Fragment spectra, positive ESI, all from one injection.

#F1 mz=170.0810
strong (>30%): 125.0596 [C7H9O2+ (loss of CH3NO)] 153.0544 [C8H9O3+ (loss of NH3)] 170.0804 [C8H12NO3+ precursor]
medium (5-30%): 55.0545 [C4H7+ (loss of C4H5NO3)] 67.0543 [C5H7+ (loss of C3H5NO3)] 69.0699 [C5H9+ (loss of C3H3NO3)] 79.0541 [C6H7+ (loss of C2H5NO3)] 81.0698 [C6H9+ (loss of C2H3NO3)] 83.0490 [C5H7O+ (loss of C3H5NO2)] 83.0854 [C6H11+ (loss of C2HNO3)] 85.0283 [C4H5O2+ (loss of C4H7NO)] 89.0708 93.0698 [C7H9+ (loss of CH3NO3)] 95.0490 [C6H7O+ (loss of C2H5NO2)] 95.0854 [C7H11+ (loss of CHNO3)] 97.0647 [C6H9O+ (loss of C2H3NO2)] 97.1011 100.0755 [C5H10NO+ (loss of C3H2O2)] 107.0490 [C7H7O+ (loss of CH5NO2)] 107.0854 109.0283 [C6H5O2+ (loss of C2H7NO)] 109.0646 [C7H9O+ (loss of CH3NO2)] 109.1010 111.0439 [C6H7O2+ (loss of C2H5NO)] 123.0441 [C7H7O2+ (loss of CH5NO)] 123.0803 124.1120 125.0959 128.0705 [C6H10NO2+ (loss of C2H2O)] 135.0802 142.1225 143.0701 [C7H11O3+ (loss of HCN)] 143.0852 151.0752 152.0701 [C8H10NO2+ (loss of H2O)] 153.0905
-> Ion formula C8H12NO3+; adduct and structure open. Confidence 0.97. Retention 2.7 min.

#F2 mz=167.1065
strong (>30%): 79.0542 [C6H7+ (loss of C4H8O2)] 93.0698 [C7H9+ (loss of C3H6O2)] 107.0854 [C8H11+ (loss of C2H4O2)] 121.1010 [C9H13+ (loss of CH2O2)] 123.0803 [C8H11O+ (loss of C2H4O)] 125.0595 [C7H9O2+ (loss of C3H6)] 149.0959 [C10H13O+ (loss of H2O)] 167.1063 [C10H15O2+ precursor]
medium (5-30%): 67.0543 [C5H7+ (loss of C5H8O2)] 69.0699 [C5H9+ (loss of C5H6O2)] 81.0698 [C6H9+ (loss of C4H6O2)] 83.0490 [C5H7O+ (loss of C5H8O)] 91.0541 [C7H7+ (loss of C3H8O2)] 95.0854 [C7H11+ (loss of C3H4O2)] 97.0647 [C6H9O+ (loss of C4H6O)] 105.0698 [C8H9+ (loss of C2H6O2)] 107.0490 [C7H7O+ (loss of C3H8O)] 111.0439 [C6H7O2+ (loss of C4H8)] 121.0646 [C8H9O+ (loss of C2H6O)] 122.1043 123.1165 [C9H15+ (loss of CO2)] 131.0854 [C10H11+ (loss of 2 H2O)] 149.0599
weak (<5%): 55.0545 [C4H7+ (loss of C6H8O2)] 57.0337 80.0575 94.0731 95.0490 108.0888 109.0646 111.0803 124.0754 139.0749 139.1116 [C9H15O+ (loss of CO)] 150.0908
-> Ion formula C10H15O2+; adduct and structure open. Confidence 1.00. Retention 2.7 min.

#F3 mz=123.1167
strong (>30%): 67.0542 [C5H7+ (loss of C4H8)] 79.0541 [C6H7+ (loss of C3H8)] 81.0698 [C6H9+ (loss of C3H6)]
medium (5-30%): 95.0490 95.0854 [C7H11+ (loss of C2H4)] 105.0333 123.1166 [C9H15+ precursor]
weak (<5%): 55.0181 55.0545 [C4H7+ (loss of C5H8)] 80.0574 82.0730
-> Ion formula C9H15+; adduct and structure open. Confidence 0.98. Retention 2.6 min.

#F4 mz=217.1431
strong (>30%): 121.1010 [C9H13+ (loss of C2H8O4)] 158.0598 167.1064 [C10H15O2+ (loss of CH6O2)] 185.1171 [C10H17O3+ (loss of CH4O)]
medium (5-30%): 62.0602 67.0543 [C5H7+ (loss of C6H14O4)] 69.0699 [C5H9+ (loss of C6H12O4)] 79.0542 [C6H7+ (loss of C5H14O4)] 81.0698 [C6H9+ (loss of C5H12O4)] 86.0963 93.0698 [C7H9+ (loss of C4H12O4)] 95.0854 [C7H11+ (loss of C4H10O4)] 97.0647 [C6H9O+ (loss of C5H12O3)] 114.0912 122.1043 123.1167 [C9H15+ (loss of C2H6O4)] 125.0595 130.0649 139.1116 [C9H15O+ (loss of C2H6O3)] 148.0755 149.0959 [C10H13O+ (loss of CH8O3)] 150.0773 156.1017 181.1220 [C11H17O2+ (loss of 2 H2O)] 183.1014 [C10H15O3+ (loss of CH6O)] 199.1329 [C11H19O3+ (loss of H2O)]
weak (<5%): 102.0549 107.0854 [C8H11+ (loss of C3H10O4)] 131.0853 [C10H11+ (loss of CH10O4)] 139.0753 [C8H11O2+ (loss of C3H10O2)] 146.0598 153.0909 [C9H13O2+ (loss of C2H8O2)] 159.0645 170.1171 172.0756 200.0716
-> Likely formula C11H20O4 ([M+H]+, ion C11H21O4+). Confidence 0.90. Retention 2.7 min.

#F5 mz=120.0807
strong (>30%): 92.0493 [C6H6N+ (loss of C2H4)] 120.0806 [C8H10N+ precursor]
medium (5-30%): 65.0387 [C5H5+ (loss of C3H5N)] 79.0542 [C6H7+ (loss of C2H3N)] 91.0541 [C7H7+ (loss of CH3N)] 93.0698 [C7H9+ (loss of HCN)] 103.0541 [C8H7+ (loss of NH3)]
weak (<5%): 53.0389 [C4H5+ (loss of C4H5N)] 55.0545 93.0334 95.0490 105.0696
-> Ion formula C8H10N+; adduct and structure open. Confidence 1.00. Retention 2.8 min.

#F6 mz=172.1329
strong (>30%): 67.0543 [C5H7+ (loss of C4H11NO2)] 109.1011 [C8H13+ (loss of CH5NO2)]
medium (5-30%): 81.0698 [C6H9+ (loss of C3H9NO2)] 83.0854 [C6H11+ (loss of C3H7NO2)] 95.0854 [C7H11+ (loss of C2H7NO2)] 119.0854 [C9H11+ (loss of 2 H2O + NH3)] 137.0960 [C9H13O+ (loss of H2O + NH3)] 155.1064 [C9H15O2+ (loss of NH3)] 172.1330 [C9H18NO2+ precursor]
weak (<5%): 59.0493 71.0491 [C4H7O+ (loss of C5H11NO)] 85.0647 89.0708 93.0698 110.1043 111.0803 [C7H11O+ (loss of C2H7NO)]
-> Ion formula C9H18NO2+; adduct and structure open. Confidence 1.00. Retention 2.7 min.

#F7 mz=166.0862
strong (>30%): 120.0806 [C8H10N+ (loss of CH2O2)]
medium (5-30%): 79.0542 [C6H7+ (loss of C3H5NO2)] 93.0698 [C7H9+ (loss of C2H3NO2)] 121.0840 121.1010 125.0596 [C7H9O2+ (loss of C2H3N)] 166.0851 [C9H12NO2+ precursor]
weak (<5%): 81.0698 107.0490 [C7H7O+ (loss of C2H5NO)] 107.0854 111.0439 119.0854 120.0445 121.0648 123.0803 131.0490 138.0548 [C7H8NO2+ (loss of C2H4)] 149.0596 [C9H9O2+ (loss of NH3)] 149.0961
-> Likely formula C9H11NO2 ([M+H]+, ion C9H12NO2+). Confidence 1.00. Retention 2.8 min.
Candidates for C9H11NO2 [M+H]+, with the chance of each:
  Phenylalanine, NC(Cc1ccccc1)C(=O)O 46%
  something else 54%

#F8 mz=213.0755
strong (>30%): 195.0649 [C10H11O4+ (loss of H2O)]
medium (5-30%): 125.0595 [C7H9O2+ (loss of C3H4O3)] 135.0439 [C8H7O2+ (loss of C2H6O3)] 140.0340 153.0544 [C8H9O3+ (loss of C2H4O2)] 163.0387 [C9H7O3+ (loss of CH6O2)] 167.0701 [C9H11O3+ (loss of CH2O2)] 172.0965 196.0685 196.0967 213.0758 [C10H13O5+ precursor]
weak (<5%): 79.0541 107.0490 109.0646 139.0751 [C8H11O2+ (loss of C2H2O3)] 166.0578
-> Likely formula C10H12O5 ([M+H]+, ion C10H13O5+). Confidence 0.98. Retention 2.8 min.

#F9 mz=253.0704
strong (>30%): 151.0387 [C8H7O3+ (loss of C4H6O3)] 235.0598 [C12H11O5+ (loss of H2O)]
medium (5-30%): 161.0595 [C10H9O2+ (loss of C2H4O4)] 167.0701 [C9H11O3+ (loss of C3H2O3)] 193.0494 [C10H9O4+ (loss of C2H4O2)] 236.0633
weak (<5%): 102.0912 120.0573 125.0596 149.0595 235.1083 253.0708 [C12H13O6+ precursor]
-> Likely formula C12H12O6 ([M+H]+, ion C12H13O6+). Confidence 0.99. Retention 2.8 min.
Candidates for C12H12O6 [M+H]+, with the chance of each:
  Cc1cc(O)cc2c1C(=O)CC(O)(CC(=O)O)O2 (in silico) 10%
  5-(2,4-dihydroxy-6-methylphenyl)-3,5-dioxopentanoic acid, Cc1cc(O)cc(O)c1C(=O)CC(=O)CC(=O)O 6%
  CC1(O)CC(=O)c2c(CC(=O)O)cc(O)cc2O1 (in silico) 6%
  something else 78%

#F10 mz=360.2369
strong (>30%): 146.1174 [C7H16NO2+] 360.2373 [C18H34NO6+ precursor]
medium (5-30%): 81.0698 [C6H9+] 84.0807 [C5H10N+] 102.0912 [C5H12NO+] 106.0861 [C4H12NO2+] 115.0388 [C5H7O3+] 123.1167 [C9H15+] 159.0650 [C7H11O4+] 220.1177 [C9H18NO5+ (loss of C9H16O)] 260.1489 [C12H22NO5+ (loss of C6H12O)]
weak (<5%): 62.0602 147.1210 172.1329 [C9H18NO2+ (loss of C9H16O4)]
-> Likely formula C18H33NO6 ([M+H]+, ion C18H34NO6+). Confidence 0.98. Retention 2.7 min.
Candidates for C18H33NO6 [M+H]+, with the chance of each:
  COC(=O)CCC(=O)OC1CC(C)(C)N(OCC(C)(C)O)C(C)(C)C1 4%
  CC(C)(O)CON1C(C)(C)CC(OC(=O)CCCC(=O)O)CC1(C)C 3%
  CC1(C)CC(O)CC(C)(C)N1CCOCCOC(=O)CCCC(=O)O (in silico) 3%
  something else 90%

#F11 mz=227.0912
strong (>30%): 167.0700 [C9H11O3+ (loss of C2H4O2)]
medium (5-30%): 101.0596 [C5H9O2+ (loss of C6H6O3)] 108.0442 150.0911 180.1016 181.1051 208.0965 227.0911 [C11H15O5+ precursor]
weak (<5%): 80.0494 168.0734
-> Likely formula C11H14O5 ([M+H]+, ion C11H15O5+). Confidence 0.92. Retention 2.8 min.

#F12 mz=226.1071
strong (>30%): 108.0442 [C6H6NO+ (loss of C5H10O3)] 167.0700 [C9H11O3+ (loss of C2H5NO)] 180.1016 [C10H14NO2+ (loss of CH2O2)] 208.0965 [C11H14NO3+ (loss of H2O)]
medium (5-30%): 55.0545 [C4H7+ (loss of C7H9NO4)] 80.0494 [C5H6N+ (loss of C6H10O4)] 101.0596 [C5H9O2+ (loss of C6H7NO2)] 120.0806 [C8H10N+ (loss of C3H6O4)] 122.0598 [C7H8NO+ (loss of C4H8O3)] 148.0754 [C9H10NO+ (loss of C2H6O3)] 150.0911 [C9H12NO+ (loss of C2H4O3)] 162.0910 [C10H12NO+ (loss of CH2O2 + H2O)] 181.1049
weak (<5%): 83.0490 [C5H7O+ (loss of C6H9NO3)] 135.0439
-> Likely formula C11H15NO4 ([M+H]+, ion C11H16NO4+). Confidence 0.98. Retention 2.7 min.
Candidates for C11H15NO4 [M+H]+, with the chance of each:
  5-[2-formyl-5-(hydroxymethyl)pyrrol-1-yl]pentanoic acid, O=Cc1ccc(CO)n1CCCCC(=O)O (in silico) 11%
  something else 89%

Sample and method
Mass spectrometer: Q Exactive
Sample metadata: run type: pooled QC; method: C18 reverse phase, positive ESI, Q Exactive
Data set: Chemical and Genetic Fungal Diversity
Keywords: LCMS, ALTERNARIA
